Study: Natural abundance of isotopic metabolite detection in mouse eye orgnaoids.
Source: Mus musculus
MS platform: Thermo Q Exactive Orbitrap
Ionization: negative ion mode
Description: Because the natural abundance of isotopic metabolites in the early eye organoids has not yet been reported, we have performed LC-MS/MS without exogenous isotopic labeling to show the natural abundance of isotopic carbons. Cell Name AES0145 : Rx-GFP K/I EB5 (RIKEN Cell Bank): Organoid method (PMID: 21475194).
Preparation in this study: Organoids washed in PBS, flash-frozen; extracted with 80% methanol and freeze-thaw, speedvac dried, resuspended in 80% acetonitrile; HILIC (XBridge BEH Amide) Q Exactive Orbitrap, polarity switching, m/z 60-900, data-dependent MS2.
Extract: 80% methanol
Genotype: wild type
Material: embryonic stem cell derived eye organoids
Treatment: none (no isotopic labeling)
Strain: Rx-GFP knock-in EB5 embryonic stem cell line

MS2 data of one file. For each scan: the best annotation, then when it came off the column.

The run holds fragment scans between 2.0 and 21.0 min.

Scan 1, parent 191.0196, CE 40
59.0138: 1000 <C2H3O2- loss of C4H4O5>
99.0098: 483
85.0299: 462 <C4H5O2- loss of C2H2O5>
57.0343: 434 <C3H5O- loss of C3H2O6>
71.0138: 383 <C3H3O2- loss of C3H4O5>
101.0249: 337 <C4H5O3- loss of C2H2O4>
129.0196: 318 <C5H5O4- loss of CH2O3>
98.0724: 310
73.0297: 222 <C3H5O2- loss of C3H2O5>
170.9615: 180
ID: Ion C6H7O7-, likely [M-H]- of C6H8O7; structure open. It comes off at 8.4 min.
Structure candidates for C6H8O7 [M-H]-, most likely first: 0.22 O=C(O)C(=O)C(=O)C(O)C(O)CO; 0.13 Glucaro-1,4-lactone, O=C1OC(C(O)C(=O)O)C(O)C1O; 0.08 5-[(1S)-1,2-dihydroxyethyl]-3,4,5-trihydroxyfuran-2-one, O=C1OC(O)(C(O)CO)C(O)=C1O; 0.07 O=C(O)C1(O)C(=O)OC(CO)C1O; 0.06 Citric acid, O=C(O)CC(O)(CC(=O)O)C(=O)O; 0.44 not listed

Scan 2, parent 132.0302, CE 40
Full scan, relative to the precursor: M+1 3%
88.0409: 1000 <C3H6NO2- loss of CO2>
132.0303: 531 <C4H6NO4- precursor>
115.0038: 290 <C4H3O4- loss of NH3>
71.0138: 94 <C3H3O2- loss of CH3NO2>
114.0200: 57 <C4H4NO3- loss of H2O>
ID: [M-H]- of C4H7NO4: Aspartic acid, NC(CC(=O)O)C(=O)O. Class: Carboxylic acids and derivatives. It comes off at 10.6 min.
Structure candidates for C4H7NO4 [M-H]-, most likely first: 0.97 Aspartic acid, NC(CC(=O)O)C(=O)O; 0.03 not listed

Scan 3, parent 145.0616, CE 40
74.0248: 1000 <C2H4NO2- loss of C3H5NO>
84.0458: 537 <C4H6NO- loss of CH3NO2>
116.0352: 518 <C4H6NO3- loss of CH3N>
98.0257: 306 <C4H4NO2- loss of CH5NO>
87.0092: 235 <C3H3O3- loss of C2H6N2>
72.0455: 214 <C3H6NO- loss of C2H3NO2>
101.0619: 183
145.0614: 109 <C5H9N2O3- precursor>
101.0729: 97 <C4H9N2O- loss of CO2>
83.0506: 96
ID: Ion C5H9N2O3-, likely [M-H]- of C5H10N2O3; structure open. It comes off at 8.0 min.
Structure candidates for C5H10N2O3 [M-H]-, most likely first: 0.08 beta-Ala-Gly, NCCC(=O)NCC(=O)O; 0.05 2-acetamido-3-aminopropanoic acid, CC(=O)NC(CN)C(=O)O; 0.87 not listed

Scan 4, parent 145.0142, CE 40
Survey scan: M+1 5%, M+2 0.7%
101.0250: 1000 <C4H5O3- loss of CO2>
57.0344: 210 <C3H5O- loss of C2O4>
145.0143: 109 <C5H5O5- precursor>
60.9557: 33
98.9379: 32
57.0368: 29
ID: Composition C5H5O5-; not identified further. It comes off at 9.3 min.

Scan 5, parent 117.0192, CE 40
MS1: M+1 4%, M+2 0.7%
73.0296: 1000 <C3H5O2- loss of CO2>
117.0193: 323 <C4H5O4- precursor>
99.0098: 92
ID: Ion C4H5O4-, likely [M-H]- of C4H6O4; structure open. It comes off at 9.1 min.
Structure candidates for C4H6O4 [M-H]-, most likely first: 0.45 Succinic acid, O=C(O)CCC(=O)O; 0.55 not listed

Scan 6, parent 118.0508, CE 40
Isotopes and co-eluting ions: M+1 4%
74.0248: 1000 <C2H4NO2- loss of C2H4O>
118.0509: 239 <C4H8NO3- precursor>
73.0298: 47 <C3H5O2- loss of CH3NO>
ID: Ion C4H8NO3-, likely [M-H]- of C4H9NO3; structure open. It comes off at 9.7 min.
Structure candidates for C4H9NO3 [M-H]-, most likely first: 0.34 threonine, CC(O)C(N)C(=O)O; 0.12 O-methylserine, COCC(N)C(=O)O; 0.04 2,3-dihydroxybutanamide, CC(O)C(O)C(N)=O; 0.50 not listed

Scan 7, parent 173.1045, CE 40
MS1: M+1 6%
131.0826: 1000 <C5H11N2O2- loss of CH2N2>
173.1044: 40 <C6H13N4O2- precursor>
154.9474: 40
156.0783: 30
ID: [M-H]- of C6H14N4O2: Arginine, NC(N)=NCCCC(N)C(=O)O. Class: Carboxylic acids and derivatives. It comes off at 17.1 min.
Structure candidates for C6H14N4O2 [M-H]-, most likely first: 0.92 Arginine, NC(N)=NCCCC(N)C(=O)O; 0.08 not listed

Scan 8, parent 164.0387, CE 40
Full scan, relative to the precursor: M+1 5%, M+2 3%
62.9909: 1000 <CH3OS- loss of C4H7NO2>
100.0414: 318
164.0391: 148 <C5H10NO3S- precursor>
147.0453: 85
149.0154: 51
103.0562: 27
73.0168: 23
ID: Composition C5H10NO3S-; not identified further. Class: Carboxylic acids and derivatives. It comes off at 10.4 min.

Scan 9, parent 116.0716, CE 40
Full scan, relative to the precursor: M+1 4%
116.0716: 1000 <C5H10NO2- precursor>
74.0248: 107 <C2H4NO2- loss of C3H6>
98.0257: 34
99.0537: 14
79.0196: 13
ID: Composition C5H10NO2-; not identified further. It comes off at 8.0 min.

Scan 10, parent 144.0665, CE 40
74.0248: 1000 <C2H4NO2- loss of C4H6O>
116.0353: 506 <C4H6NO3- loss of C2H4>
84.0458: 502 <C4H6NO- loss of C2H4O2>
98.0256: 293 <C4H4NO2- loss of C2H6O>
72.0455: 242 <C3H6NO- loss of C3H4O2>
104.0360: 112 <C3H6NO3- loss of C3H4>
57.0345: 38
ID: Composition C6H10NO3-; not identified further. Class: Carboxylic acids and derivatives. It comes off at 8.3 min.

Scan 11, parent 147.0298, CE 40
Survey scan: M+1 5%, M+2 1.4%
129.0194: 1000 <C5H5O4- loss of H2O>
85.0298: 293 <C4H5O2- loss of CH2O3>
101.0251: 218 <C4H5O3- loss of CH2O2>
147.0299: 201 <C5H7O5- precursor>
103.0406: 197 <C4H7O3- loss of CO2>
57.0344: 121 <C3H5O- loss of C2H2O4>
ID: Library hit: 2-Hydroxyglutaric acid; C5H8O5; [M-H]-; O=C(O)CCC(O)C(=O)O. Could also be 3-Hydroxyglutaric acid (O=C(O)CC(O)CC(=O)O). (Organic acids and derivatives > Hydroxy acids and derivatives). It comes off at 10.0 min.

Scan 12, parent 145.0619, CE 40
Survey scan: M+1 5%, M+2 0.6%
127.0514: 1000 <C5H7N2O2- loss of H2O>
145.0620: 687 <C5H9N2O3- precursor>
109.0406: 529 <C5H5N2O- loss of 2 H2O>
128.0353: 482 <C5H6NO3- loss of NH3>
102.0566: 321
84.0457: 159 <C4H6NO- loss of CH3NO2>
74.0249: 142 <C2H4NO2- loss of C3H5NO>
101.0725: 139 <C4H9N2O- loss of CO2>
99.0577: 42
58.0298: 41
ID: C5H10N2O3, seen as [M-H]-. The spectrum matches Glutamine, N=C(O)CCC(N)C(=O)O (MSI level 2). Alternative with the same formula: Ala-gly (CC(N)C(O)=NCC(=O)O). (Organic acids and derivatives / Carboxylic acids and derivatives). It comes off at 10.5 min.

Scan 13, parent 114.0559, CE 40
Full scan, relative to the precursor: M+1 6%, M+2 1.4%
114.0560: 1000 <C5H8NO2- precursor>
68.0505: 13 <C4H6N- loss of CH2O2>
83.8765: 9
110.0644: 9
86.0253: 8 <C3H4NO2- loss of C2H4>
ID: Composition C5H8NO2-; not identified further. It comes off at 7.5 min.

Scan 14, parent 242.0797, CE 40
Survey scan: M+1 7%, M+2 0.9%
59.0137: 1000 <C2H3O2- loss of C5H14NO4P>
78.9592: 599 <O3P- loss of C7H17NO3>
168.0432: 217 <C4H11NO4P- loss of C3H6O2>
122.9854: 21
ID: Composition C7H17NO6P-; not identified further. It comes off at 14.8 min.

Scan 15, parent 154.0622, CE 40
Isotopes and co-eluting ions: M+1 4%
154.0622: 1000 <C6H8N3O2- precursor>
93.0465: 434 <C5H5N2- loss of CH3NO2>
137.0357: 421 <C6H5N2O2- loss of NH3>
110.0724: 150 <C5H8N3- loss of CO2>
136.0517: 110 <C6H6N3O- loss of H2O>
72.0092: 81 <C2H2NO2- loss of C4H6N2>
108.0570: 57 <C5H6N3- loss of CH2O2>
81.0461: 55 <C4H5N2- from *Cc1cnc[nH]1>
80.0382: 45 <C4H4N2-•>
109.0405: 38 <C5H5N2O- loss of CH3NO>
ID: Neutral formula C6H9N3O2 ([M-H]-); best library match histidine, SMILES NC(Cc1cnc[nH]1)C(=O)O. It comes off at 11.5 min.

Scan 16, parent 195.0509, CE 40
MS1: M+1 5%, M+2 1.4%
75.0089: 1000 <C2H3O3- loss of C4H8O4>
195.0511: 599 <C6H11O7- precursor>
59.0136: 271 <C2H3O2- loss of C4H8O5>
89.0249: 226 <C3H5O3- loss of C3H6O4>
177.0405: 223 <C6H9O6- loss of H2O>
129.0194: 202 <C5H5O4- loss of CH6O3>
99.0099: 93
87.0091: 92 <C3H3O3- loss of C3H8O4>
85.0298: 86 <C4H5O2- loss of C2H6O5>
71.0139: 76 <C3H3O2- loss of C3H8O5>
ID: Tentative: Gluconic acid (C6H12O7, [M-H]-), O=C(O)C(O)C(O)C(O)C(O)CO, or a close isomer. Belongs to Organic oxygen compounds > Organooxygen compounds. It comes off at 9.3 min.

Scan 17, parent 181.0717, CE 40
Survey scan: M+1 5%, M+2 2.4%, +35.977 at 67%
181.0717: 1000 <C6H13O6- precursor>
89.0249: 987 <C3H5O3- loss of C3H8O3>
59.0137: 977 <C2H3O2- loss of C4H10O4>
101.0250: 912 <C4H5O3- loss of C2H8O3>
71.0139: 762 <C3H3O2- loss of C3H10O4>
73.0295: 413 <C3H5O2- loss of C3H8O4>
164.0435: 260
85.0299: 182 <C4H5O2- loss of C2H8O4>
120.0536: 176
119.0350: 170 <C4H7O4- loss of C2H6O2>
ID: [M-H]- of C6H14O6. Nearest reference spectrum Mannitol, OCC(O)C(O)C(O)C(O)CO; the fit is partial, so an isomer is as likely. (Organic oxygen compounds > Organooxygen compounds). It comes off at 8.8 min.

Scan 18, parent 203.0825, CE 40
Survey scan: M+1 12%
116.0505: 1000 <C8H6N- from *c1c[nH]c2ccccc12>
74.0248: 837 <C2H4NO2- glycinate>
203.0826: 337 <C11H11N2O2- precursor>
142.0663: 275 <C10H8N- loss of CH3NO2>
159.0929: 168 <C10H11N2- loss of CO2>
59.0137: 92
186.0556: 41 <C11H8NO2- loss of NH3>
72.0091: 40 <C2H2NO2- loss of C9H9N>
130.0661: 29
ID: Level 2: Tryptophan | C11H12N2O2 | [M-H]- | c12ccccc1[nH]cc2CC(N)C(=O)O. It comes off at 7.6 min.

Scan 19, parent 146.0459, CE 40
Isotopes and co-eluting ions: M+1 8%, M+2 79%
102.0567: 1000 <C4H8NO2- loss of CO2>
128.0354: 491 <C5H6NO3- loss of H2O>
146.0460: 224 <C5H8NO4- precursor>
74.0246: 54 <C2H4NO2- glycinate>
ID: [M-H]- of C5H9NO4: glutamic acid, NC(CCC(=O)O)C(=O)O. Class: Carboxylic acids and derivatives. It comes off at 15.8 min.
Structure candidates for C5H9NO4 [M-H]-, most likely first: 0.95 glutamic acid, NC(CCC(=O)O)C(=O)O; 0.05 not listed

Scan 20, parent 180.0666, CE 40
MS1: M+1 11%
163.0401: 1000 <C9H7O3- loss of NH3>
119.0502: 850 <C8H7O- loss of CH3NO2>
180.0668: 788 <C9H10NO3- precursor>
72.0092: 365 <C2H2NO2- loss of C7H8O>
93.0353: 252 <C6H5O- from *c1ccc(O)cc1>
74.0248: 131 <C2H4NO2- glycinate>
106.0425: 62
136.0764: 39 <C8H10NO- loss of CO2>
107.0505: 30 <C7H7O- from *Cc1ccc(O)cc1>
163.0606: 25
ID: Tyrosine, C9H11NO3, [M-H]-, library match (level 2). SMILES O=C(O)C(N)Cc1ccc(O)cc1 Stereochemistry is not determined. Compound class: Organic acids and derivatives / Carboxylic acids and derivatives. It comes off at 8.5 min.

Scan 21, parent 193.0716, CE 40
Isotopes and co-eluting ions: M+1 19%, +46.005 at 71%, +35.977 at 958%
85.0298: 1000 <C4H5O2- loss of C3H8O4>
73.0296: 565 <C3H5O2- loss of C4H8O4>
59.0137: 461 <C2H3O2- loss of C5H10O4>
71.0139: 194 <C3H3O2- loss of C4H10O4>
89.0249: 128 <C3H5O3- loss of C4H8O3>
103.0408: 71 <C4H7O3- loss of C3H6O3>
115.0400: 60 <C5H7O3- loss of C2H6O3>
121.0772: 47
127.0397: 32
57.0343: 25
ID: Ion C7H13O6-, likely [M-H]- of C7H14O6; structure open. It comes off at 7.6 min.
Structure candidates for C7H14O6 [M-H]-, most likely first: 0.13 1,4,5,6,7-pentahydroxyheptan-3-one, O=C(CCO)C(O)C(O)C(O)CO; 0.06 1-deoxy-d-altro-heptulose, CC(=O)C(O)C(O)C(O)C(O)CO; 0.81 not listed

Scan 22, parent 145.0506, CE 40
59.0137: 1000 <C2H3O2- loss of C4H6O2>
89.0250: 602 <C3H5O3- loss of C3H4O>
99.0094: 217 <C4H3O3- loss of C2H6O>
75.0088: 207 <C2H3O3- loss of C4H6O>
103.0563: 195
85.0299: 171 <C4H5O2- loss of C2H4O2>
101.0251: 159 <C4H5O3- loss of C2H4O>
71.0139: 149 <C3H3O2- loss of C3H6O2>
129.0193: 148 <C5H5O4- loss of CH4>
ID: Composition C6H9O4-; not identified further. It comes off at 9.0 min.
